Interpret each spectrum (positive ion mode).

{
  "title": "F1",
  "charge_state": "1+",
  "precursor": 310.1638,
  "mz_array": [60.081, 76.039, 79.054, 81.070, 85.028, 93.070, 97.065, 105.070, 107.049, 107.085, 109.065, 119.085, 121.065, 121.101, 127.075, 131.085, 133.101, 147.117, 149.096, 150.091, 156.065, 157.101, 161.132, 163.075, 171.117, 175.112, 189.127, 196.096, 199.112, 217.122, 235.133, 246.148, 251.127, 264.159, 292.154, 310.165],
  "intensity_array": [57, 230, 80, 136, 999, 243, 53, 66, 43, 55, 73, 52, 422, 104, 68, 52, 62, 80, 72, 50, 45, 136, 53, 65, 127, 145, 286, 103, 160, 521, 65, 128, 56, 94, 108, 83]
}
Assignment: The ion is C16H24NO5+. Likely class: Carboxylic acids and derivatives. RT = 4.1 min.
Peak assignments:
  310.165 = precursor
  292.154 = C16H22NO4+
  264.159 = C15H22NO3+
  251.127 = C14H19O4+
  246.148 = C15H20NO2+
  235.133 = C14H19O3+
  217.122 = C14H17O2+
  199.112 = C14H15O+
  196.096 = C10H14NO3+
  189.127 = C13H17O+
  175.112 = C12H15O+
  171.117 = C13H15+
  163.075 = C10H11O2+
  161.132 = C12H17+
  157.101 = C12H13+
  156.065 = C7H10NO3+
  150.091 = C9H12NO+
  149.096 = C10H13O+
  147.117 = C11H15+
  133.101 = C10H13+
  131.085 = C10H11+
  127.075 = C7H11O2+
  121.101 = C9H13+
  121.065 = C8H9O+
  119.085 = C9H11+
  109.065 = C7H9O+
  107.085 = C8H11+
  107.049 = C7H7O+
  105.070 = C8H9+
  97.065 = C6H9O+
  93.070 = C7H9+
  85.028 = C4H5O2+
  81.070 = C6H9+
  79.054 = C6H7+
  76.039 = C2H6NO2+
  60.081 = C3H10N+

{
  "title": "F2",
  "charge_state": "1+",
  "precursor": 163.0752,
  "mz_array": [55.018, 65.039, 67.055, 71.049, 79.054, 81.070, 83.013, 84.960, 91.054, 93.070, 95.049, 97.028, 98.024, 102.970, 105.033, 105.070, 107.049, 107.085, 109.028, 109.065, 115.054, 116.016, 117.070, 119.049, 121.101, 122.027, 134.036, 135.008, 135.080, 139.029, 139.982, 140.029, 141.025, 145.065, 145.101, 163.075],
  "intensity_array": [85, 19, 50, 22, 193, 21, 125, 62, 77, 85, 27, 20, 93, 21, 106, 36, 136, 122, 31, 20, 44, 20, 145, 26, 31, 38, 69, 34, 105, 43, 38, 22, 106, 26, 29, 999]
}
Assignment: The ion is C10H11O2+. RT = 4.1 min.
Peak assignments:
  163.075 = precursor
  145.065 = C10H9O+
  135.080 = C9H11O+
  134.036 = C8H6O2+•
  119.049 = C8H7O+
  117.070 = C9H9+
  115.054 = C9H7+
  109.065 = C7H9O+
  109.028 = C6H5O2+
  107.085 = C8H11+
  107.049 = C7H7O+
  105.070 = C8H9+
  105.033 = C7H5O+
  97.028 = C5H5O2+
  95.049 = C6H7O+
  93.070 = C7H9+
  91.054 = C7H7+
  83.013 = C4H3O2+
  81.070 = C6H9+
  79.054 = C6H7+
  71.049 = C4H7O+
  67.055 = C5H7+
  65.039 = C5H5+
  55.018 = C3H3O+

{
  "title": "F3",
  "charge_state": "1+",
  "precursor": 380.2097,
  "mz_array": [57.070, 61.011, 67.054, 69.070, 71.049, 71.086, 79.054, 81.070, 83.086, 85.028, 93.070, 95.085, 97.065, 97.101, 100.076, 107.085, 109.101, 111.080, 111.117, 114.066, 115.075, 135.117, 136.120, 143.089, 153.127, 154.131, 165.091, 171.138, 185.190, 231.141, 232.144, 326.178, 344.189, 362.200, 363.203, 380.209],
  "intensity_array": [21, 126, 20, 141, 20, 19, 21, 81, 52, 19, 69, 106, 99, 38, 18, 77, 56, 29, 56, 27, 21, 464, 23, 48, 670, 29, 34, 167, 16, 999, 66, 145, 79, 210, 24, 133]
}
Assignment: Ion formula probably C17H34NO6S+. RT = 4.1 min.
Peak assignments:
  380.209 = precursor
  362.200 = C17H32NO5S+
  344.189 = C17H30NO4S+
  326.178 = C17H28NO3S+
  231.141 = C12H23O2S+
  171.138 = C10H19O2+
  153.127 = C10H17O+
  143.089 = C8H15S+
  135.117 = C10H15+
  111.117 = C8H15+
  109.101 = C8H13+
  107.085 = C8H11+
  97.065 = C6H9O+
  95.085 = C7H11+
  93.070 = C7H9+
  83.086 = C6H11+
  81.070 = C6H9+
  69.070 = C5H9+
  61.011 = C2H5S+

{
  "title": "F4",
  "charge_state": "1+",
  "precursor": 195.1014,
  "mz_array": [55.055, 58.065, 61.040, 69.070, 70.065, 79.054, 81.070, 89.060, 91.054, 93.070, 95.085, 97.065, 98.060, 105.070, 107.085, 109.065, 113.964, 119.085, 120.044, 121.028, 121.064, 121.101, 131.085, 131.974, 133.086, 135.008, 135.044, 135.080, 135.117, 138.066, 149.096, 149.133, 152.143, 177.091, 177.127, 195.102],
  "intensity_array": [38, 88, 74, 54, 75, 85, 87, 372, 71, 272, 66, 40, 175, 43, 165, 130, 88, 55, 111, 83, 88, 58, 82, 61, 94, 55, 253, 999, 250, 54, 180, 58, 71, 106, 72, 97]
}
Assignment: The ion is C11H15O3+. RT = 4.1 min.
Peak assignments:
  195.102 = precursor
  177.091 = C11H13O2+
  149.096 = C10H13O+
  135.080 = C9H11O+
  135.044 = C8H7O2+
  131.085 = C10H11+
  121.101 = C9H13+
  121.064 = C8H9O+
  121.028 = C7H5O2+
  119.085 = C9H11+
  109.065 = C7H9O+
  107.085 = C8H11+
  105.070 = C8H9+
  97.065 = C6H9O+
  95.085 = C7H11+
  93.070 = C7H9+
  91.054 = C7H7+
  81.070 = C6H9+
  79.054 = C6H7+
  69.070 = C5H9+

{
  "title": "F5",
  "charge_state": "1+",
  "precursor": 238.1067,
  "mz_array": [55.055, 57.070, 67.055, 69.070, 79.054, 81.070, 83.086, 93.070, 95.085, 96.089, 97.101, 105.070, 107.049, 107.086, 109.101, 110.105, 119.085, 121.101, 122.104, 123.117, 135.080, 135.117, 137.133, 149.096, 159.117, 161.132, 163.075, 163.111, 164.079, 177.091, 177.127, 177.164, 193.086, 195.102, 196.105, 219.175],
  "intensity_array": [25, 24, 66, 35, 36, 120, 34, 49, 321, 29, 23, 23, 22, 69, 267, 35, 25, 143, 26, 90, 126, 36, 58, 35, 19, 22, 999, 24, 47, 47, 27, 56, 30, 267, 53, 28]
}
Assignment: The ion is C12H16NO4+. RT = 4.1 min.
Peak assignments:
  195.102 = C11H15O3+
  177.091 = C11H13O2+
  163.075 = C10H11O2+
  135.080 = C9H11O+
  123.117 = C9H15+
  121.101 = C9H13+
  109.101 = C8H13+
  107.086 = C8H11+
  95.085 = C7H11+
  93.070 = C7H9+
  81.070 = C6H9+
  67.055 = C5H7+

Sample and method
Organism: Homo sapiens
MS platform: Q Exactive
Method: C18 RP-UHPLC, positive mode, Q Exactive
Material: urine
Study: IIN - Seed Urine Data
Tags: Urine, Diabetes, Human
MassIVE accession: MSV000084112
